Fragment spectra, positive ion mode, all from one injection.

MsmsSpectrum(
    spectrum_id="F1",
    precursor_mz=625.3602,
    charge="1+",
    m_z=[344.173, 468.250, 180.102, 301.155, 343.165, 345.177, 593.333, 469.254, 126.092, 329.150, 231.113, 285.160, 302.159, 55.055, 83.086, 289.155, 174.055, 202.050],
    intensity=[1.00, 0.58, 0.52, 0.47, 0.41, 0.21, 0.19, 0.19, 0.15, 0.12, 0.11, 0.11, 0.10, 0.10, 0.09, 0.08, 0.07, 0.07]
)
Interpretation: Likely formula C34H48N4O7 ([M+H]+, ion C34H49N4O7+). Class: Tetrapyrroles and derivatives. Eluted at 203 s.
Peak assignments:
55.055 C4H7+
83.086 C6H11+
126.092 C7H12NO+
174.055 C10H8NO2+
180.102 C10H14NO2+
202.050 C11H8NO3+
231.113 C13H15N2O2+
285.160 C17H21N2O2+
289.155 C16H21N2O3+
301.155 C17H21N2O3+
329.150 C18H21N2O4+
343.165 C19H23N2O4+
344.173 C19H24N2O4+•
468.250 C26H34N3O5+
593.333 C33H45N4O6+ (loss of CH4O)

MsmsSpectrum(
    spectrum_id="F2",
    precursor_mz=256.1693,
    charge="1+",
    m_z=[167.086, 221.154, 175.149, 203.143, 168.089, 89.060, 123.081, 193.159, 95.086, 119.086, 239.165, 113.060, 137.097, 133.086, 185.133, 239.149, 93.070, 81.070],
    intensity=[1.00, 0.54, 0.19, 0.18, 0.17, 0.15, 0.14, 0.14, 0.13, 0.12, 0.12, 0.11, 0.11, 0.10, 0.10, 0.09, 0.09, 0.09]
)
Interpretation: Composition C17H22NO+; not identified further. Eluted at 207 s.
Peak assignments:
81.070 C6H9+
93.070 C7H9+
95.086 C7H11+
119.086 C9H11+
123.081 C8H11O+
137.097 C9H13O+
167.086 C13H11+ (loss of C4H11NO)
175.149 C13H19+ (loss of C4H3NO)
185.133 C14H17+ (loss of C3H5NO)
203.143 C14H19O+ (loss of C3H3N)

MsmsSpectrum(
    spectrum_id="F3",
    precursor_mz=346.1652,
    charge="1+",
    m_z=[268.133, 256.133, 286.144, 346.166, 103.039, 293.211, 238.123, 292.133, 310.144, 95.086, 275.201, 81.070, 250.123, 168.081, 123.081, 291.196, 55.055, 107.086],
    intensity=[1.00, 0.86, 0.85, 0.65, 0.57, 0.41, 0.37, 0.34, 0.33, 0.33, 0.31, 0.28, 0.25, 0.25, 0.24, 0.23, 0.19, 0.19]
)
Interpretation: Likely formula C19H23NO5 ([M+H]+, ion C19H24NO5+). Eluted at 207 s.
Peak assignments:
55.055 C4H7+
81.070 C6H9+
95.086 C7H11+
103.039 C4H7O3+
107.086 C8H11+
123.081 C8H11O+
168.081 C12H10N+
238.123 C16H16NO+
250.123 C17H16NO+ (loss of C2H8O4)
256.133 C16H18NO2+ (loss of C3H6O3)
268.133 C17H18NO2+ (loss of C2H6O3)
286.144 C17H20NO3+ (loss of C2H4O2)
292.133 C19H18NO2+ (loss of 3 H2O)
310.144 C19H20NO3+ (loss of 2 H2O)
346.166 C19H24NO5+ precursor

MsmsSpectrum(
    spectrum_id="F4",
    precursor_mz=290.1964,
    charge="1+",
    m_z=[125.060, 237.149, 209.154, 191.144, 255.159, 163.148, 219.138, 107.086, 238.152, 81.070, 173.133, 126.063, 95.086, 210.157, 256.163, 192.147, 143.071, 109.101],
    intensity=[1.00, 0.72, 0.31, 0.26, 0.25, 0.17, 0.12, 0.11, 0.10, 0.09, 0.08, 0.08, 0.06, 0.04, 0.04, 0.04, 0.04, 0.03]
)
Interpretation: Likely formula C14H24O5 ([M+NH4]+, ion C14H28NO5+). Eluted at 210 s.
Peak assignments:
81.070 C6H9+
95.086 C7H11+
107.086 C8H11+
125.060 C7H9O2+
163.148 C12H19+
173.133 C13H17+
191.144 C13H19O+ (loss of CH9NO4)
209.154 C13H21O2+ (loss of CH7NO3)
219.138 C14H19O2+ (loss of H9NO3)
237.149 C14H21O3+ (loss of 2 H2O + NH3)
255.159 C14H23O4+ (loss of H2O + NH3)

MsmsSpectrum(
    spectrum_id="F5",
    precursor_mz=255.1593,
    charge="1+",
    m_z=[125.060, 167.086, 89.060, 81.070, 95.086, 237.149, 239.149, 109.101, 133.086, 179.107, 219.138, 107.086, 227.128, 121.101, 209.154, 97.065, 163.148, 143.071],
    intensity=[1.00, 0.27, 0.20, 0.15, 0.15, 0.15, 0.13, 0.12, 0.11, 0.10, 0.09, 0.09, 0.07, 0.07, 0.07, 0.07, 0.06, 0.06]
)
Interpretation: Composition C14H23O4+; not identified further. Eluted at 211 s.
Peak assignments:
81.070 C6H9+
95.086 C7H11+
97.065 C6H9O+
107.086 C8H11+
109.101 C8H13+
121.101 C9H13+
125.060 C7H9O2+
143.071 C7H11O3+
163.148 C12H19+ (loss of C2H4O4)
167.086 C13H11+ (loss of CH12O4)
179.107 C11H15O2+ (loss of C3H8O2)
209.154 C13H21O2+ (loss of CH2O2)
219.138 C14H19O2+ (loss of 2 H2O)
227.128 C12H19O4+ (loss of C2H4)
237.149 C14H21O3+ (loss of H2O)

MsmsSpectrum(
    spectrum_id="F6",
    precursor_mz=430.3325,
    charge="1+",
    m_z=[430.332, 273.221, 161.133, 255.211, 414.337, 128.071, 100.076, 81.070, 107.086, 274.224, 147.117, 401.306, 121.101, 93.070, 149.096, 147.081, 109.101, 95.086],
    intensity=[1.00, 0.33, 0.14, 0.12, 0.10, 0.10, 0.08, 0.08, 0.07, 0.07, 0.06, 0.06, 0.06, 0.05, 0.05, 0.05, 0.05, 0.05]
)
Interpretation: Composition C27H44NO3+; not identified further. Class: Steroids and steroid derivatives. Eluted at 212 s.
Peak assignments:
81.070 C6H9+
93.070 C7H9+
95.086 C7H11+
100.076 C5H10NO+
107.086 C8H11+
109.101 C8H13+
121.101 C9H13+
128.071 C6H10NO2+
147.081 C10H11O+
147.117 C11H15+
149.096 C10H13O+
161.133 C12H17+
255.211 C19H27+
273.221 C19H29O+
401.306 C26H41O3+ (loss of CH3N)
430.332 C27H44NO3+ precursor

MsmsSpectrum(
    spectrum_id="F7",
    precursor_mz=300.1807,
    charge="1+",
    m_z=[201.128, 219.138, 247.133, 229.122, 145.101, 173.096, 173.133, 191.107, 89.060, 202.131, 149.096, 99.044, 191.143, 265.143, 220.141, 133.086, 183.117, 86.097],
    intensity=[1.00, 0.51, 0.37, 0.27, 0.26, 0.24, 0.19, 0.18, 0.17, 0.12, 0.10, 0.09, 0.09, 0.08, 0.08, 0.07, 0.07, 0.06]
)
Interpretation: Composition C15H26NO5+; not identified further. Eluted at 214 s.
Peak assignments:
89.060 C4H9O2+
99.044 C5H7O2+
133.086 C6H13O3+
145.101 C11H13+
149.096 C10H13O+
173.096 C12H13O+
173.133 C13H17+
183.117 C14H15+
191.107 C12H15O2+
191.143 C13H19O+
201.128 C14H17O+ (loss of CH9NO4)
219.138 C14H19O2+ (loss of CH7NO3)
229.122 C15H17O2+ (loss of H9NO3)
247.133 C15H19O3+ (loss of 2 H2O + NH3)
265.143 C15H21O4+ (loss of H2O + NH3)

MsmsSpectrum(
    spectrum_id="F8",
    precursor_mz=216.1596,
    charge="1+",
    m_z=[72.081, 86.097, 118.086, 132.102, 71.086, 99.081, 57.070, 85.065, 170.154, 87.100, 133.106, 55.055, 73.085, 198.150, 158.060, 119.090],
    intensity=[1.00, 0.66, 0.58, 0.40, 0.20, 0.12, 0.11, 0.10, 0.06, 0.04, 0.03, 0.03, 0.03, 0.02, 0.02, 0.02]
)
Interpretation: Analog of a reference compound (CCCC(NC(=O)CC)C(=O)O); mass difference +42.0470, +C3H6. Ion C11H22NO3+, neutral C11H21NO3. Treat the relationship as a lead only. Eluted at 214 s.
Peak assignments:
55.055 C4H7+
57.070 C4H9+
72.081 C4H10N+
85.065 C5H9O+
86.097 C5H12N+
99.081 C6H11O+
118.086 C5H12NO2+ (loss of C6H10O)
132.102 C6H14NO2+ (loss of C5H8O)
170.154 C10H20NO+ (loss of CH2O2)
198.150 C11H20NO2+ (loss of H2O)

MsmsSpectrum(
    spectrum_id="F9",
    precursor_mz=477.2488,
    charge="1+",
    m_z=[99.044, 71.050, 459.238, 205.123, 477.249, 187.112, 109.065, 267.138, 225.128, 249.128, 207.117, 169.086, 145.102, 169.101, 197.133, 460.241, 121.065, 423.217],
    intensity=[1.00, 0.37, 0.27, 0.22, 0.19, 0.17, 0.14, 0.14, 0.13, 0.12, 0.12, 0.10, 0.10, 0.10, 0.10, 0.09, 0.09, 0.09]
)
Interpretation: Composition C26H37O8+; not identified further. Eluted at 218 s.
Peak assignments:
71.050 C4H7O+
99.044 C5H7O2+
109.065 C7H9O+
121.065 C8H9O+
145.102 C11H13+
169.086 C9H13O3+
169.101 C13H13+
187.112 C13H15O+
197.133 C15H17+
205.123 C13H17O2+
207.117 C16H15+
225.128 C16H17O+
249.128 C18H17O+
267.138 C18H19O2+
423.217 C26H31O5+ (loss of 3 H2O)
459.238 C26H35O7+ (loss of H2O)
477.249 C26H37O8+ precursor

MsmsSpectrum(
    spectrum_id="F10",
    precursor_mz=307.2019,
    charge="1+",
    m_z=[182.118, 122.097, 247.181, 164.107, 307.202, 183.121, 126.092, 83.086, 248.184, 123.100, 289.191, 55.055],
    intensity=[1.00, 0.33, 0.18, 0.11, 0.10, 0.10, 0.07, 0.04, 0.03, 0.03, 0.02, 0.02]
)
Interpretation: Tentative composition C17H27N2O3+. Eluted at 220 s.
Peak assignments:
122.097 C8H12N+
126.092 C7H12NO+
164.107 C10H14NO+
182.118 C10H16NO2+
247.181 C15H23N2O+ (loss of C2H4O2)
307.202 C17H27N2O3+ precursor

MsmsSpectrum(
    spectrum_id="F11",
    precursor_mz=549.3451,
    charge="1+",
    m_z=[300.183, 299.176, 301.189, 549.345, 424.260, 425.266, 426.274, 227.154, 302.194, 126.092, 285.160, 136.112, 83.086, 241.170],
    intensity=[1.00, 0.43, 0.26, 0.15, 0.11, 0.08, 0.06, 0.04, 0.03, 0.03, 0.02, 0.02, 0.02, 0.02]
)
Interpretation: Unknown. Eluted at 222 s.

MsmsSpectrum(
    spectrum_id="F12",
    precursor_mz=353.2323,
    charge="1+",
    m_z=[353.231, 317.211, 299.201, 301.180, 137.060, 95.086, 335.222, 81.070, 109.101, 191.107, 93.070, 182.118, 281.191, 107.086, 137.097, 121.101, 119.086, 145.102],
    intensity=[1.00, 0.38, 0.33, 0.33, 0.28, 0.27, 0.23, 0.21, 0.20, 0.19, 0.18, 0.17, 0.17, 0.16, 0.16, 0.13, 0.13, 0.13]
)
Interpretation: Likely formula C20H32O5 ([M+H]+, ion C20H33O5+). Eluted at 223 s.
Peak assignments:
81.070 C6H9+
93.070 C7H9+
95.086 C7H11+
107.086 C8H11+
109.101 C8H13+
119.086 C9H11+
121.101 C9H13+
137.060 C8H9O2+
137.097 C9H13O+
145.102 C11H13+
191.107 C12H15O2+
281.191 C20H25O+ (loss of H8O4)
299.201 C20H27O2+ (loss of 3 H2O)
301.180 C19H25O3+ (loss of CH8O2)
317.211 C20H29O3+ (loss of 2 H2O)
335.222 C20H31O4+ (loss of H2O)
353.231 C20H33O5+ precursor

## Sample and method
Organism or sample type: Homo sapiens
Instrument: Q Exactive
Preparation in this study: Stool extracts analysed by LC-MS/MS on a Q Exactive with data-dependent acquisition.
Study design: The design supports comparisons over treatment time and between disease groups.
Material: feces
Time: week 2
Clinical group: inflammatory bowel disease
Dataset: Untargeted Metabolomics Samples UCSD
Repository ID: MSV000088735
